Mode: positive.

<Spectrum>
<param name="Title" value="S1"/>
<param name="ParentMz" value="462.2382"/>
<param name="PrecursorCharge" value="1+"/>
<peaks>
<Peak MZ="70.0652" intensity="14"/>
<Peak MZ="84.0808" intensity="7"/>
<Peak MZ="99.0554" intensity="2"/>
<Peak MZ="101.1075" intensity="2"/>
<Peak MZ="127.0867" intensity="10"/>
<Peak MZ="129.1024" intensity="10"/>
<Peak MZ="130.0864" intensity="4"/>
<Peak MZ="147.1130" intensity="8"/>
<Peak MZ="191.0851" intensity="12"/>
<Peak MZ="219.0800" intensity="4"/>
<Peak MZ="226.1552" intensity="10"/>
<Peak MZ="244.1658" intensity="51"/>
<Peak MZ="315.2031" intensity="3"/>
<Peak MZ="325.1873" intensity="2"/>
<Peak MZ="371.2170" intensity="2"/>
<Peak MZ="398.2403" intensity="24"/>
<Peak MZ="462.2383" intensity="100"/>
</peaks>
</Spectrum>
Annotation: Ion C19H36N5O6S+, likely [M+H]+ of C19H35N5O6S; structure open. Likely class: Polypeptides. Elutes at 0.8 min.
Candidates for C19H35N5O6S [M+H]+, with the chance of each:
  CC(NC(=O)C(N)CCS(C)=O)C(=O)N1CCCC1C(=O)NC(CCCCN)C(=O)O (in silico), p=13%
  none of these, p=87%
Annotated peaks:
  70.0652 C4H8N+
  84.0808 C5H10N+
  127.0867 C6H11N2O+
  129.1024 C6H13N2O+
  130.0864 C6H12NO2+
  147.1130 C6H15N2O2+
  226.1552 C11H20N3O2+
  244.1658 C11H22N3O3+
  315.2031 C14H27N4O4+
  325.1873 C15H25N4O4+
  371.2170 C18H31N2O6+ (loss of CH5N3S)
  398.2403 C18H32N5O5+ (loss of CH4OS)
  462.2383 precursor

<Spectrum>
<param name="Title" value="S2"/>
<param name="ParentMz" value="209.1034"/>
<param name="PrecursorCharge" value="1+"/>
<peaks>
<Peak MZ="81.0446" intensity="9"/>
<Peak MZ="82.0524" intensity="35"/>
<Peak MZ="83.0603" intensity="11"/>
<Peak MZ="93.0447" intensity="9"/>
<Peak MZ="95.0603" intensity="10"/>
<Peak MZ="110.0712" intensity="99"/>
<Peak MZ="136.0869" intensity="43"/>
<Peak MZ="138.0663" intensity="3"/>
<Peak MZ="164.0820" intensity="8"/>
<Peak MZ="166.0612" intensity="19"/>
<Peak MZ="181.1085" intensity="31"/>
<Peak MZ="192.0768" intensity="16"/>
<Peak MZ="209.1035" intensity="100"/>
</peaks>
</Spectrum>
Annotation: The ion is C9H13N4O2+. Likely class: Carboxylic acids and derivatives. Elutes at 0.8 min.
Annotated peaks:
  81.0446 C4H5N2+
  83.0603 C4H7N2+
  93.0447 C5H5N2+
  95.0603 C5H7N2+
  110.0712 C5H8N3+ (loss of C4H5NO2)
  136.0869 C7H10N3+ (loss of C2H3NO2)
  164.0820 C8H10N3O+ (loss of CH3NO)
  166.0612 C7H8N3O2+ (loss of C2H5N)
  181.1085 C8H13N4O+ (loss of CO)
  192.0768 C9H10N3O2+ (loss of NH3)
  209.1035 precursor

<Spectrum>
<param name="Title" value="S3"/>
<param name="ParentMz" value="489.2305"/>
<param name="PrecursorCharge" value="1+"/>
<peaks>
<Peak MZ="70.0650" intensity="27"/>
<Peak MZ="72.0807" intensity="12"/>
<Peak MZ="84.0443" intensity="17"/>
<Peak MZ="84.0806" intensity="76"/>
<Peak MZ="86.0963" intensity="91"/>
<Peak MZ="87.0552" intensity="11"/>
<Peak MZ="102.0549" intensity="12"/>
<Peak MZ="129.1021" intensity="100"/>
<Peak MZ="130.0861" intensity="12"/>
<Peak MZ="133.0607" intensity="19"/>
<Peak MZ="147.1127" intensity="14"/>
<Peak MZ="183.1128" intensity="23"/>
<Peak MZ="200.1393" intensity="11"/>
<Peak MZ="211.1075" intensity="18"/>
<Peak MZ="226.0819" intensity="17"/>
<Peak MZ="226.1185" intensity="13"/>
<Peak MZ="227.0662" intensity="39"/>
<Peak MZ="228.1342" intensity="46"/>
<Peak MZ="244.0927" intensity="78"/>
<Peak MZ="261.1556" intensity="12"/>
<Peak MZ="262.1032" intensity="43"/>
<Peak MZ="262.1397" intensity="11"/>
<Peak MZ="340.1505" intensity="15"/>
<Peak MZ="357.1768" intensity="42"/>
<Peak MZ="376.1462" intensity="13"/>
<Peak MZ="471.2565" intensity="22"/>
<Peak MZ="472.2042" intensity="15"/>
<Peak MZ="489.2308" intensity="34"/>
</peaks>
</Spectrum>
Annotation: Ion C19H33N6O9+, likely [M+H]+ of C19H32N6O9; structure open. Likely class: Polypeptides. Elutes at 0.8 min.
Annotated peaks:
  70.0650 C4H8N+
  72.0807 C4H10N+
  84.0443 C4H6NO+
  84.0806 C5H10N+
  86.0963 C5H12N+
  87.0552 C3H7N2O+
  102.0549 C4H8NO2+
  129.1021 C6H13N2O+
  130.0861 C6H12NO2+
  133.0607 C4H9N2O3+
  147.1127 C6H15N2O2+
  183.1128 C9H15N2O2+
  200.1393 C9H18N3O2+
  211.1075 C10H15N2O3+
  226.0819 C9H12N3O4+
  226.1185 C10H16N3O3+
  227.0662 C9H11N2O5+
  228.1342 C10H18N3O3+
  244.0927 C9H14N3O5+
  261.1556 C10H21N4O4+
  262.1032 C9H16N3O6+
  262.1397 C10H20N3O5+
  340.1505 C15H22N3O6+
  357.1768 C15H25N4O6+
  376.1462 C13H22N5O8+
  472.2042 C19H30N5O9+ (loss of NH3)
  489.2308 precursor

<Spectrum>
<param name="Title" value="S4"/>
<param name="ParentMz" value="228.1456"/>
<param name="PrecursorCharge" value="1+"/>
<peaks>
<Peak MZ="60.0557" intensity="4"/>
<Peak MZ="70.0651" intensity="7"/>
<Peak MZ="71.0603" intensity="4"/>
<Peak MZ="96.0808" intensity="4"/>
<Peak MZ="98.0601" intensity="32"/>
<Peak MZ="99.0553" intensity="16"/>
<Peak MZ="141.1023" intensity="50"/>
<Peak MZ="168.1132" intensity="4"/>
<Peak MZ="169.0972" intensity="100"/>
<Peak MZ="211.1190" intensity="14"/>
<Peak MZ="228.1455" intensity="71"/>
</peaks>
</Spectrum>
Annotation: Ion C9H18N5O2+, likely [M+H]+ of C9H17N5O2; structure open. Likely class: Carboxylic acids and derivatives. Elutes at 0.8 min.
Candidates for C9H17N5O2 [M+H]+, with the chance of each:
  CC1NC(=O)C(CCCNC(=N)N)NC1=O (in silico), p=15%
  none of these, p=85%
Annotated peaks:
  70.0651 C4H8N+
  98.0601 C5H8NO+
  99.0553 C4H7N2O+
  141.1023 C7H13N2O+ (loss of C2H5N3O)
  168.1132 C8H14N3O+ (loss of CH4N2O)
  169.0972 C8H13N2O2+ (loss of CH5N3)
  211.1190 C9H15N4O2+ (loss of NH3)
  228.1455 precursor

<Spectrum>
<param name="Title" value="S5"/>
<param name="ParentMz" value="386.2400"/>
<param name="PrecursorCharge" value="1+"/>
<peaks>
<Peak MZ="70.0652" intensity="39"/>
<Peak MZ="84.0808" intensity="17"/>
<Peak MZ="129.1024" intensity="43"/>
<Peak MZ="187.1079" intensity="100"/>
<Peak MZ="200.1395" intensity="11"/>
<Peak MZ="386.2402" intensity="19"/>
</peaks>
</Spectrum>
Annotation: Ion C17H32N5O5+, likely [M+H]+ of C17H31N5O5; structure open. Likely class: Polypeptides. Elutes at 0.8 min.
Candidates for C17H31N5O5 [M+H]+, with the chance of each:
  CC(NC(=O)C1CCCN1C(=O)C(C)NC(=O)C(N)CCCCN)C(=O)O (in silico), p=14%
  CC(N)C(=O)NC(CCCCN)C(=O)N1CCCC1C(=O)NC(C)C(=O)O (in silico), p=3%
  none of these, p=83%
Annotated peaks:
  70.0652 C4H8N+
  84.0808 C5H10N+
  129.1024 C6H13N2O+
  187.1079 C8H15N2O3+
  200.1395 C9H18N3O2+
  386.2402 precursor

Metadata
Sample origin: Bifidobacterium longum
Instrument: Orbitrap Fusion Lumos
Preparation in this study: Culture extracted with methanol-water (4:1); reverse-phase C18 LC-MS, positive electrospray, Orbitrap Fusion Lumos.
Time: 8 hours
Extract: methanol-water (4:1)
Material: culture
Treatment: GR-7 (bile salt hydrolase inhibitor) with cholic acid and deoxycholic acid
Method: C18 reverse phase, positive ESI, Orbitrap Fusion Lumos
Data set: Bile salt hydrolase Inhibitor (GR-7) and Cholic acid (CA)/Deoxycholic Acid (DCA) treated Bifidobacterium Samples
Keywords: Bifidobacterium, Bile Acids, GR-7
